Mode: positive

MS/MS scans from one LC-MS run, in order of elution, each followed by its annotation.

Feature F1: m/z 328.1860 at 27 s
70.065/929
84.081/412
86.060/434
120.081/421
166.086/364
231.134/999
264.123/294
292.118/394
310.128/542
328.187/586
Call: Likely formula C15H25N3O5 ([M+H]+, ion C15H26N3O5+). Likely class: Carboxylic acids and derivatives. Confidence 0.94.
Peaks:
- 70.065 C4H8N+
- 84.081 C5H10N+
- 86.060 C4H8NO+
- 120.081 C8H10N+
- 166.086 C9H12NO2+ loss of C6H14N2O3
- 231.134 C10H19N2O4+ loss of C5H7NO
- 264.123 C14H18NO4+ loss of CH8N2O
- 328.187 C15H26N3O5+ (precursor)
Possible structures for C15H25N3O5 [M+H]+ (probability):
- 20% CC(C)C(NC(=O)C1CC(O)CN1C(=O)C1CCCN1)C(=O)O (in silico)
- 80% something else

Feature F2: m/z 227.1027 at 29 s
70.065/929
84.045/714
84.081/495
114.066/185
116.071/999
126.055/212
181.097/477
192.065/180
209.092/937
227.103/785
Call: Formula C10H14N2O4, ion [M+H]+. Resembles PyroGlu-Pro (O=C1CCC(C(=O)N2CCCC2C(=O)O)N1) but not peak for peak; possibly an isomer. Class: Organic acids and derivatives / Carboxylic acids and derivatives.
Peaks:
- 70.065 C4H8N+ loss of C6H7NO4
- 84.045 C4H6NO+ loss of C6H9NO3
- 84.081 C5H10N+ loss of C5H5NO4
- 116.071 C5H10NO2+ loss of C5H5NO2
- 181.097 C9H13N2O2+ loss of CH2O2
- 209.092 C10H13N2O3+ loss of H2O
- 227.103 C10H15N2O4+ (precursor)

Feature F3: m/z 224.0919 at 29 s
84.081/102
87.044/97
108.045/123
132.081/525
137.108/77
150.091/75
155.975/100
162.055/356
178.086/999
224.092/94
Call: Likely formula C11H13NO4 ([M+H]+, ion C11H14NO4+). Likely class: Carboxylic acids and derivatives. Confidence 0.98.
Peaks:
- 84.081 C5H10N+ loss of C6H4O4
- 87.044 C4H7O2+ loss of C7H7NO2
- 108.045 C6H6NO+ loss of C5H8O3
- 132.081 C9H10N+ loss of C2H4O4
- 150.091 C9H12NO+ loss of C2H2O3
- 162.055 C9H8NO2+ loss of C2H6O2
- 178.086 C10H12NO2+ loss of CH2O2
- 224.092 C11H14NO4+ (precursor)

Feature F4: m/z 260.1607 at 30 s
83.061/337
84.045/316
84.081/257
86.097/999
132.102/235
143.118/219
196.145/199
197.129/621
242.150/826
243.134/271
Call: Likely formula C11H21N3O4 ([M+H]+, ion C11H22N3O4+). Likely class: Carboxylic acids and derivatives. Confidence 0.96.
Peaks:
- 83.061 C4H7N2+ loss of C7H15NO4
- 84.045 C4H6NO+ loss of C7H16N2O3
- 84.081 C5H10N+ loss of C6H12N2O4
- 86.097 C5H12N+ loss of C6H10N2O4
- 132.102 C6H14NO2+ loss of C5H8N2O2
- 143.118 C7H15N2O+ loss of C4H7NO3
- 196.145 C10H18N3O+ loss of CH2O2 + H2O
- 197.129 C10H17N2O2+ loss of CH5NO2
- 242.150 C11H20N3O3+ loss of H2O
- 243.134 C11H19N2O4+ loss of NH3
Possible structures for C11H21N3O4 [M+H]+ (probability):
- 10% Gln-Ile, CCC(C)C(NC(=O)C(N)CCC(N)=O)C(=O)O
- 6% Gln-Leu, CC(C)CC(NC(=O)C(N)CCC(N)=O)C(=O)O
- 84% something else

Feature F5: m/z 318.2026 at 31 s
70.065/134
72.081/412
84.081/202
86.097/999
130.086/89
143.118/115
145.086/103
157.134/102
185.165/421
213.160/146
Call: Likely formula C14H27N3O5 ([M+H]+, ion C14H28N3O5+). Confidence 0.94.
Peaks:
- 70.065 C4H8N+
- 72.081 C4H10N+
- 84.081 C5H10N+
- 86.097 C5H12N+
- 130.086 C6H12NO2+ loss of C8H16N2O3
- 143.118 C7H15N2O+ loss of C7H13NO4
- 145.086 C7H13O3+ loss of C7H15N3O2
- 157.134 C8H17N2O+ loss of C6H11NO4
- 185.165 C10H21N2O+ loss of C4H7NO4
- 213.160 C11H21N2O2+ loss of C3H7NO3

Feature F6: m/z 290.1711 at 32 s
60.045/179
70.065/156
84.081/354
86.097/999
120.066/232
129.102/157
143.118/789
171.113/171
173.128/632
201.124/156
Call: Likely formula C12H23N3O5 ([M+H]+, ion C12H24N3O5+). Confidence 0.95.
Peaks:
- 60.045 C2H6NO+
- 70.065 C4H8N+
- 84.081 C5H10N+
- 86.097 C5H12N+
- 120.066 C4H10NO3+ loss of C8H14N2O2
- 129.102 C6H13N2O+ loss of C6H11NO4
- 143.118 C7H15N2O+ loss of C5H9NO4
- 171.113 C8H15N2O2+ loss of C4H9NO3
- 173.128 C8H17N2O2+ loss of C4H7NO3
- 201.124 C9H17N2O3+ loss of C3H7NO2
Possible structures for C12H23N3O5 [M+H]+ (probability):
- 8% Gly-Thr-Ile, CCC(C)C(NC(=O)C(NC(=O)CN)C(C)O)C(=O)O
- 4% Ser-Ala-Ile, CCC(C)C(NC(=O)C(C)NC(=O)C(N)CO)C(=O)O
- 4% Gly-Ile-Thr, CCC(C)C(NC(=O)CN)C(=O)NC(C(=O)O)C(C)O
- 84% something else

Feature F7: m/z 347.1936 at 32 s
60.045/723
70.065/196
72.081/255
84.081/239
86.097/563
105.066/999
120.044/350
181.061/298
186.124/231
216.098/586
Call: Likely formula C14H26N4O6 ([M+H]+, ion C14H27N4O6+). Confidence 0.96.
Peaks:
- 60.045 C2H6NO+
- 70.065 C4H8N+
- 72.081 C4H10N+
- 84.081 C5H10N+
- 86.097 C5H12N+
- 105.066 C3H9N2O2+
- 120.044 C7H6NO+
- 181.061 C8H9N2O3+ loss of C6H18N2O3
- 186.124 C8H16N3O2+ loss of C6H11NO4
- 216.098 C8H14N3O4+ loss of C6H13NO2

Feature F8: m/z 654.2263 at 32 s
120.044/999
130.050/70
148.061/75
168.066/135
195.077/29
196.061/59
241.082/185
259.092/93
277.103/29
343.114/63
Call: Composition C27H36N5O14+; not identified further. Likely class: Carboxylic acids and derivatives. Confidence 0.95.
Peaks:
- 120.044 C7H6NO+
- 130.050 C5H8NO3+
- 148.061 C5H10NO4+
- 168.066 C8H10NO3+
- 196.061 C9H10NO4+
- 241.082 C10H13N2O5+
- 259.092 C10H15N2O6+
- 343.114 C14H19N2O8+

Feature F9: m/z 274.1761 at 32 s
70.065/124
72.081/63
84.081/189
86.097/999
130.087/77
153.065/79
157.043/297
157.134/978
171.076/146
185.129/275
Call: Likely formula C12H23N3O4 ([M+H]+, ion C12H24N3O4+). Likely class: Polypeptides. Confidence 0.95.
Peaks:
- 70.065 C4H8N+
- 72.081 C4H10N+
- 84.081 C5H10N+ loss of C7H14N2O4
- 86.097 C5H12N+ loss of C7H12N2O4
- 130.087 C6H12NO2+ loss of C6H12N2O2
- 157.134 C8H17N2O+ loss of C4H7NO3
- 171.076 C7H11N2O3+ loss of C5H13NO
- 185.129 C9H17N2O2+ loss of C3H7NO2
Possible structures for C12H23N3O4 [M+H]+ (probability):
- 15% Ile-Ala-Ala, CCC(C)C(N)C(=O)NC(C)C(=O)NC(C)C(=O)O
- 11% Leu-Ala-Ala, CC(C)CC(N)C(=O)NC(C)C(=O)NC(C)C(=O)O
- 74% something else

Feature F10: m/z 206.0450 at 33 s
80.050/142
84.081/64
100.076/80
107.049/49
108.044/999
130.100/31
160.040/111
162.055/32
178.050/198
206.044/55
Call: Composition C10H8NO4+; not identified further. Confidence 0.99.
Peaks:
- 107.049 C7H7O+ loss of C3HNO3
- 108.044 C6H6NO+ loss of C4H2O3
- 160.040 C9H6NO2+ loss of CH2O2
- 178.050 C9H8NO3+ loss of CO
- 206.044 C10H8NO4+ (precursor)

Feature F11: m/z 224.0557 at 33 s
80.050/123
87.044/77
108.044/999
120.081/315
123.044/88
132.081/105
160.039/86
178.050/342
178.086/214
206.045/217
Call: Likely formula C10H9NO5 ([M+H]+, ion C10H10NO5+). Confidence 0.71.
Peaks:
- 80.050 C5H6N+ loss of C5H4O5
- 87.044 C4H7O2+ loss of C6H3NO3
- 108.044 C6H6NO+ loss of C4H4O4
- 123.044 C7H7O2+ loss of C3H3NO3
- 160.039 C9H6NO2+ loss of CH2O2 + H2O
- 178.050 C9H8NO3+ loss of CH2O2
- 206.045 C10H8NO4+ loss of H2O
Possible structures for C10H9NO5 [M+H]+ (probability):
- 9% O=Cc1ccc2n1C(CC(=O)O)C(=O)OC2 (in silico)
- 4% O=C1C=CC(=NC(CC(=O)O)C(=O)O)C=C1 (in silico)
- 87% something else

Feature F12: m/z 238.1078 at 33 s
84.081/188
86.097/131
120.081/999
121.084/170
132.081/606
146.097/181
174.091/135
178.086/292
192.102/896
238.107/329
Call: Likely formula C12H15NO4 ([M+H]+, ion C12H16NO4+). Likely class: Carboxylic acids and derivatives. Confidence 0.98.
Peaks:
- 84.081 C5H10N+ loss of C7H6O4
- 86.097 C5H12N+ loss of C7H4O4
- 120.081 C8H10N+ loss of C4H6O4
- 132.081 C9H10N+ loss of C3H6O4
- 146.097 C10H12N+ loss of C2H4O4
- 174.091 C11H12NO+ loss of CH2O2 + H2O
- 178.086 C10H12NO2+ loss of C2H4O2
- 192.102 C11H14NO2+ loss of CH2O2
- 238.107 C12H16NO4+ (precursor)
Possible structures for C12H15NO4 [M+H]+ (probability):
- 10% 2-[(2-methoxyacetyl)amino]-3-phenylpropanoic acid, COCC(=O)NC(Cc1ccccc1)C(=O)O
- 5% 2-(2-carboxyethylamino)-3-phenylpropanoic acid, O=C(O)CCNC(Cc1ccccc1)C(=O)O (in silico)
- 85% something else

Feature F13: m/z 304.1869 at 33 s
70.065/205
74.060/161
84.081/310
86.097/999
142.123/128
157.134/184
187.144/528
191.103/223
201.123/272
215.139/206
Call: Likely formula C13H25N3O5 ([M+H]+, ion C13H26N3O5+). Likely class: Polypeptides. Confidence 0.98.
Peaks:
- 70.065 C4H8N+
- 74.060 C3H8NO+
- 84.081 C5H10N+
- 86.097 C5H12N+
- 142.123 C8H16NO+ loss of C5H10N2O4
- 157.134 C8H17N2O+ loss of C5H9NO4
- 187.144 C9H19N2O2+ loss of C4H7NO3
- 191.103 C7H15N2O4+ loss of C6H11NO
- 201.123 C9H17N2O3+ loss of C4H9NO2
- 215.139 C10H19N2O3+ loss of C3H7NO2
Possible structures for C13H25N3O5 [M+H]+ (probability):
- 45% Ile-Thr-Ala, CCC(C)C(N)C(=O)NC(C(=O)NC(C)C(=O)O)C(C)O
- 6% Leu-Thr-Ala, CC(C)CC(N)C(=O)NC(C(=O)NC(C)C(=O)O)C(C)O
- 49% something else

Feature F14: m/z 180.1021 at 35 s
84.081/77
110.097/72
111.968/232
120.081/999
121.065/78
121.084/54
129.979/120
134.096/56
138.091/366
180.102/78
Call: Best structure, with high confidence: Methyl l-phenylalaninate, COC(=O)C(N)Cc1ccccc1 (C10H13NO2, [M+H]+). Likely class: Carboxylic acids and derivatives. Confidence 0.94.
Peaks:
- 84.081 C5H10N+ loss of C5H4O2
- 110.097 C7H12N+ loss of C3H2O2
- 120.081 C8H10N+ phenylalanine immonium
- 121.065 C8H9O+ loss of C2H5NO
- 134.096 C9H12N+ loss of CH2O2
- 138.091 C8H12NO+ loss of C2H2O
- 180.102 C10H14NO2+ (precursor)
Possible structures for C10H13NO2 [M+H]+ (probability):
- 94% Methyl l-phenylalaninate, COC(=O)C(N)Cc1ccccc1
- 6% something else

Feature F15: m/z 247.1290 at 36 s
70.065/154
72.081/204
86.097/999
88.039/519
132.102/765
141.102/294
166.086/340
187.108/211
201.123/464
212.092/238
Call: aspartylleucine, C10H18N2O5, [M+H]+, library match (level 2). SMILES CC(C)CC(NC(=O)C(N)CC(=O)O)C(=O)O A positional isomer or stereoisomer could give the same spectrum. (Carboxylic acids and derivatives).
Peaks:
- 70.065 C4H8N+ loss of C6H11NO5
- 72.081 C4H10N+ loss of C6H9NO5
- 86.097 C5H12N+ loss of C5H7NO5
- 88.039 C3H6NO2+ loss of C7H13NO3
- 132.102 C6H14NO2+ loss of C4H5NO3
- 141.102 C7H13N2O+ loss of C3H6O4
- 166.086 C9H12NO2+ loss of CH7NO3
- 187.108 C8H15N2O3+ loss of C2H4O2
- 201.123 C9H17N2O3+ loss of CH2O2
- 212.092 C10H14NO4+ loss of H2O + NH3

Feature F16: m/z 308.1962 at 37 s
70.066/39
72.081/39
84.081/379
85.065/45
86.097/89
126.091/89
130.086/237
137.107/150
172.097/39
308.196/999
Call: Composition C16H26N3O3+; not identified further. Likely class: Carboxylic acids and derivatives. Confidence 1.00.
Peaks:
- 70.066 C4H8N+
- 72.081 C4H10N+
- 84.081 C5H10N+
- 85.065 C5H9O+
- 86.097 C5H12N+
- 126.091 C7H12NO+ loss of C9H14N2O2
- 130.086 C6H12NO2+ loss of C10H14N2O
- 137.107 C8H13N2+ loss of C8H13NO3
- 172.097 C8H14NO3+ loss of C8H12N2
- 308.196 C16H26N3O3+ (precursor)
Possible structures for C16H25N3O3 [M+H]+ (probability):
- 9% CC(=O)NC(CCCCn1c(C)nc2c1CCCC2)C(=O)O (in silico)
- 4% CC(=O)NC(CCCCn1ccnc1C1CCCC1)C(=O)O (in silico)
- 87% something else

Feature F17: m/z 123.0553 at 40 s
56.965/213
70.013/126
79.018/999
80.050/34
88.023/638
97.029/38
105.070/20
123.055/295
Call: Likely formula C6H6N2O ([M+H]+, ion C6H7N2O+). Likely class: Pyridines and derivatives. Confidence 0.97.
Peaks:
- 79.018 C5H3O+ loss of CH4N2
- 123.055 C6H7N2O+ (precursor)
Possible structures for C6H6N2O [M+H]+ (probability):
- 42% Nicotinamide, NC(=O)c1cccnc1
- 58% something else

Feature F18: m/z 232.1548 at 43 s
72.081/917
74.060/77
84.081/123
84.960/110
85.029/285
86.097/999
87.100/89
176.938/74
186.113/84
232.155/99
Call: Composition C11H22NO4+; not identified further. Confidence 1.00.
Peaks:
- 72.081 C4H10N+ loss of C7H12O4
- 74.060 C3H8NO+ loss of C8H14O3
- 84.081 C5H10N+ loss of C6H12O4
- 85.029 C4H5O2+ loss of C7H17NO2
- 86.097 C5H12N+ loss of C6H10O4
- 186.113 C9H16NO3+ loss of C2H6O
- 232.155 C11H22NO4+ (precursor)

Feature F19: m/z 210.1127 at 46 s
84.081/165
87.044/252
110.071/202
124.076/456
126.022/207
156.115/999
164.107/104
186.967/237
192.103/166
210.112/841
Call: Composition C11H16NO3+; not identified further. Confidence 0.98.
Peaks:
- 84.081 C5H10N+ loss of C6H6O3
- 87.044 C4H7O2+ loss of C7H9NO
- 124.076 C7H10NO+ loss of C4H6O2
- 164.107 C10H14NO+ loss of CH2O2
- 192.103 C11H14NO2+ loss of H2O
- 210.112 C11H16NO3+ (precursor)

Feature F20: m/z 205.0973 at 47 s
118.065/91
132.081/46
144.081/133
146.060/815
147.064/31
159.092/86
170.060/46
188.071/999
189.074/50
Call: Level 2: Tryptophan | C11H12N2O2 | [M+H]+ | NC(Cc1c[nH]c2ccccc12)C(=O)O Ambiguous: O=C(O)CNCc1c[nH]c2ccccc12 fits too. Belongs to Indoles and derivatives.
Peaks:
- 118.065 C8H8N+ loss of C3H5NO2
- 132.081 C9H10N+ loss of C2H3NO2
- 144.081 C10H10N+ loss of CH3NO2
- 146.060 C9H8NO+ loss of C2H5NO
- 159.092 C10H11N2+ loss of CH2O2
- 170.060 C11H8NO+ loss of H2O + NH3
- 188.071 C11H10NO2+ loss of NH3

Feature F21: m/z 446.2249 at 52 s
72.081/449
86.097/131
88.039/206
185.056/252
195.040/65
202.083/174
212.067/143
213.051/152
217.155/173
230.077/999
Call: Likely formula C18H31N5O8 ([M+H]+, ion C18H32N5O8+). Likely class: Polypeptides. Confidence 0.98.
Peaks:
- 72.081 C4H10N+
- 86.097 C5H12N+
- 88.039 C3H6NO2+
- 185.056 C7H9N2O4+
- 195.040 C8H7N2O4+
- 202.083 C7H12N3O4+
- 212.067 C8H10N3O4+
- 213.051 C8H9N2O5+
- 217.155 C10H21N2O3+
- 230.077 C8H12N3O5+
Possible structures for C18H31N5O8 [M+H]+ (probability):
- 18% CC(C)C(NC(=O)C(NC(=O)C(CC(N)=O)NC(=O)C(N)CC(=O)O)C(C)C)C(=O)O (in silico)
- 82% something else

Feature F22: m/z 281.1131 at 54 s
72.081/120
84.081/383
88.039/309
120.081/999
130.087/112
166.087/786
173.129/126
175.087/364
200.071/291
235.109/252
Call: [M+H]+ of C13H16N2O5. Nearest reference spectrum Asp-Phe, c1ccccc1CC(NC(=O)C(N)CC(=O)O)C(=O)O; the fit is partial, so an isomer is as likely. Belongs to Organic acids and derivatives / Carboxylic acids and derivatives.
Peaks:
- 88.039 C3H6NO2+ loss of C10H11NO3
- 120.081 C8H10N+ loss of C5H7NO5
- 166.087 C9H12NO2+ loss of C4H5NO3
- 175.087 C10H11N2O+ loss of C3H6O4
- 200.071 C12H10NO2+ loss of CH7NO3

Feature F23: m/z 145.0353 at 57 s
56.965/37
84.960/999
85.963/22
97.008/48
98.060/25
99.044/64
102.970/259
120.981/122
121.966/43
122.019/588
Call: No annotation.

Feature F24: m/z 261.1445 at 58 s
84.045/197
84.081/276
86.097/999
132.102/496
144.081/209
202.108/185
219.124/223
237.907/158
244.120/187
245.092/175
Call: Likely formula C11H20N2O5 ([M+H]+, ion C11H21N2O5+). Likely class: Carboxylic acids and derivatives. Confidence 0.99.
Peaks:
- 84.045 C4H6NO+ loss of C7H15NO4
- 84.081 C5H10N+ loss of C6H11NO5
- 86.097 C5H12N+ loss of C6H9NO5
- 132.102 C6H14NO2+ loss of C5H7NO3
- 144.081 C10H10N+ loss of CH11NO5
- 202.108 C9H16NO4+ loss of C2H5NO
Possible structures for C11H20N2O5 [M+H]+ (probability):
- 22% gamma-Glutamylleucine, CC(C)CC(NC(=O)CCC(N)C(=O)O)C(=O)O
- 8% gamma-Glu-Ile, CCC(C)C(NC(=O)CCC(N)C(=O)O)C(=O)O
- 4% Leu-Glu, CC(C)CC(N)C(=O)NC(CCC(=O)O)C(=O)O
- 4% glutamylisoleucine, CCC(C)C(NC(=O)C(N)CCC(=O)O)C(=O)O
- 62% something else

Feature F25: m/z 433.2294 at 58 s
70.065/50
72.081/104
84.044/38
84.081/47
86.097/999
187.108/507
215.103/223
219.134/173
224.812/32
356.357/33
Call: Likely formula C18H32N4O8 ([M+H]+, ion C18H33N4O8+). Likely class: Polypeptides. Confidence 0.99.
Peaks:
- 70.065 C4H8N+
- 72.081 C4H10N+
- 84.081 C5H10N+
- 86.097 C5H12N+
- 187.108 C8H15N2O3+
- 215.103 C9H15N2O4+
- 219.134 C9H19N2O4+
Possible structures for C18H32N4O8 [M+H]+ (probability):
- 6% CCC(C)C(NC(=O)C(NC(=O)C(N)CC(=O)O)C(C)C)C(=O)NC(CO)C(=O)O (in silico)
- 4% CC(C)CC(NC(=O)C(NC(=O)C(N)CC(=O)O)C(C)C)C(=O)NC(CO)C(=O)O (in silico)
- 90% something else

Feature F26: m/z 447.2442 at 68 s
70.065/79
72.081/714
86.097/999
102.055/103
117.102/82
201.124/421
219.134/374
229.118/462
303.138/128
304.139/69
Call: Likely formula C19H34N4O8 ([M+H]+, ion C19H35N4O8+). Likely class: Polypeptides. Confidence 0.99.
Peaks:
- 70.065 C4H8N+
- 72.081 C4H10N+
- 86.097 C5H12N+
- 102.055 C4H8NO2+
- 117.102 C5H13N2O+
- 201.124 C9H17N2O3+
- 219.134 C9H19N2O4+
- 229.118 C10H17N2O4+
- 304.139 C13H22NO7+ loss of C6H13N3O
Possible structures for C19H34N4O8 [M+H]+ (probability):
- 16% CCC(C)C(NC(=O)C(CCC(=O)O)NC(=O)C(N)C(C)C)C(=O)NC(CO)C(=O)O (in silico)
- 84% something else

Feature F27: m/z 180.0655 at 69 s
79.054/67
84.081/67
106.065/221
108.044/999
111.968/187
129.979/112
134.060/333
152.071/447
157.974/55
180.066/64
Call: Composition C9H10NO3+; not identified further. Confidence 0.99.
Peaks:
- 79.054 C6H7+ loss of C3H3NO3
- 106.065 C7H8N+ loss of C2H2O3
- 108.044 C6H6NO+ loss of C3H4O2
- 134.060 C8H8NO+ loss of CH2O2
- 152.071 C8H10NO2+ loss of CO
- 180.066 C9H10NO3+ (precursor)
Possible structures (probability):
- 8% 2-[2-formyl-5-(hydroxymethyl)pyrrol-1-yl]propanoic acid, CC(C(=O)O)n1c(C=O)ccc1CO as [M+H-H2O]+ (in silico)
- 4% CC1C(=O)OCc2ccc(C=O)n21 as [M+H]+
- 88% something else

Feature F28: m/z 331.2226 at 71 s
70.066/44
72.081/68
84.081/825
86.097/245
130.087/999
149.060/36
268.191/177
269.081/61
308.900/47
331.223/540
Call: Likely formula C16H30N2O5 ([M+H]+, ion C16H31N2O5+). Likely class: Carboxylic acids and derivatives. Confidence 0.96.
Peaks:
- 70.066 C4H8N+
- 72.081 C4H10N+
- 84.081 C5H10N+
- 86.097 C5H12N+
- 130.087 C6H12NO2+
- 268.191 C15H26NO3+ loss of CH5NO2
- 331.223 C16H31N2O5+ (precursor)
Possible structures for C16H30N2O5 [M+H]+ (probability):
- 12% NC(CCCCNC(=O)CCCCCCCCC(=O)O)C(=O)O (in silico)
- 7% NCCCCC(NC(=O)CCCCCCCCC(=O)O)C(=O)O (in silico)
- 81% something else

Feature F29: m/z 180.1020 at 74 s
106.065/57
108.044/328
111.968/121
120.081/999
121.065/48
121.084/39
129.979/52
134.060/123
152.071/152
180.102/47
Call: Likely formula C10H13NO2 ([M+H]+, ion C10H14NO2+). Confidence 0.95.
Peaks:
- 106.065 C7H8N+ loss of C3H6O2
- 108.044 C6H6NO+ loss of C4H8O
- 120.081 C8H10N+ loss of C2H4O2
- 121.065 C8H9O+ loss of C2H5NO
- 134.060 C8H8NO+ loss of C2H6O
- 152.071 C8H10NO2+ loss of C2H4
- 180.102 C10H14NO2+ (precursor)
Possible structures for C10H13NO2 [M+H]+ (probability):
- 6% N-[4-(2-hydroxyethyl)phenyl]acetamide, CC(=O)Nc1ccc(CCO)cc1
- 4% Methyl l-phenylalaninate, COC(=O)C(N)Cc1ccccc1
- 90% something else

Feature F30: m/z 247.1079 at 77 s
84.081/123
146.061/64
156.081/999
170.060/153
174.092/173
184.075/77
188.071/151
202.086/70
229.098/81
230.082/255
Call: Likely formula C13H14N2O3 ([M+H]+, ion C13H15N2O3+). Confidence 0.93.
Peaks:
- 84.081 C5H10N+ loss of C8H5NO3
- 146.061 C9H8NO+ loss of C4H7NO2
- 156.081 C11H10N+ loss of C2H5NO3
- 170.060 C11H8NO+ loss of C2H7NO2
- 174.092 C11H12NO+ loss of C2H3NO2
- 184.075 C12H10NO+ loss of CH5NO2
- 188.071 C11H10NO2+ loss of C2H5NO
- 202.086 C12H12NO2+ loss of CH3NO
- 229.098 C13H13N2O2+ loss of H2O
- 230.082 C13H12NO3+ loss of NH3
Possible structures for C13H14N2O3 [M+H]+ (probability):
- 43% O=C(O)C1Cc2c([nH]c3ccccc23)C(CO)N1
- 4% 2-amino-5-(1H-indol-3-yl)-4-oxopentanoic acid, NC(CC(=O)Cc1c[nH]c2ccccc12)C(=O)O
- 53% something else

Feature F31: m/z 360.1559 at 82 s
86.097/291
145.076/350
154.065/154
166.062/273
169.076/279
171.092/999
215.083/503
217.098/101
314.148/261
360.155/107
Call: Likely formula C18H21N3O5 ([M+H]+, ion C18H22N3O5+). Confidence 0.90.
Peaks:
- 86.097 C5H12N+
- 145.076 C9H9N2+
- 154.065 C11H8N+
- 166.062 C7H8N3O2+ loss of C11H14O3
- 169.076 C11H9N2+ loss of C7H13NO5
- 171.092 C11H11N2+ loss of C7H11NO5
- 217.098 C12H13N2O2+ loss of C6H9NO3
- 360.155 C18H22N3O5+ (precursor)
Possible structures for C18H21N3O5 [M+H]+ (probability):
- 10% CC(C)C(NC(=O)C1Cc2c([nH]c3ccccc23)C(C(=O)O)N1)C(=O)O (in silico)
- 90% something else

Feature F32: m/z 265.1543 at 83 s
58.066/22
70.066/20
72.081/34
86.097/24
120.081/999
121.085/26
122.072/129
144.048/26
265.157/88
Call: Level 2: Phenylalanylvaline | C14H20N2O3 | [M+H]+ | CC(C)C(NC(=O)C(N)Cc1ccccc1)C(=O)O. (Carboxylic acids and derivatives).
Peaks:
- 70.066 C4H8N+ loss of C10H13NO3
- 72.081 C4H10N+ valine immonium
- 86.097 C5H12N+ loss of C9H9NO3
- 120.081 C8H10N+ phenylalanine immonium
- 265.157 C14H21N2O3+ (precursor)

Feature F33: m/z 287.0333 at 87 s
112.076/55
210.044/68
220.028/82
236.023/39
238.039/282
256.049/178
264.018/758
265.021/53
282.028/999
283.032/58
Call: Not annotated.

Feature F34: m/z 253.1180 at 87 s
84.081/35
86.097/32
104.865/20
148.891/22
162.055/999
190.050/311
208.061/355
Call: Likely formula C12H13NO4 ([M+NH4]+, ion C12H17N2O4+). Confidence 0.98.
Peaks:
- 162.055 C9H8NO2+ loss of C3H9NO2
- 190.050 C10H8NO3+ loss of C2H9NO
- 208.061 C10H10NO4+ loss of C2H7N

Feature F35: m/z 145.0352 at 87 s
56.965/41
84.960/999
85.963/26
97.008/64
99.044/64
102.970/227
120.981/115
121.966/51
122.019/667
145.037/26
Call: Not annotated.

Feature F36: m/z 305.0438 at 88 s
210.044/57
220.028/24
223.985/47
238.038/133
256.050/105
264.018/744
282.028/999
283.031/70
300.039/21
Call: Unknown.

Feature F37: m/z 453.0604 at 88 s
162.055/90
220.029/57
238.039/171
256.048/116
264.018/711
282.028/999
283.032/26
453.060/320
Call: Unknown.

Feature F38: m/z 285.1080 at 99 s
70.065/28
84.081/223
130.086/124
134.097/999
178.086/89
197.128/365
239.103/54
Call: Ion C12H17N2O6+; neutral C12H16N2O6, RDBE 6; structure open.
Peaks:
- 84.081 C5H10N+
- 130.086 C6H12NO2+ loss of C6H5NO4
- 134.097 C9H12N+ loss of C3H5NO6
- 178.086 C10H12NO2+ loss of C2H5NO4
- 197.128 C10H17N2O2+ loss of C2O4
- 239.103 C11H15N2O4+ loss of CH2O2
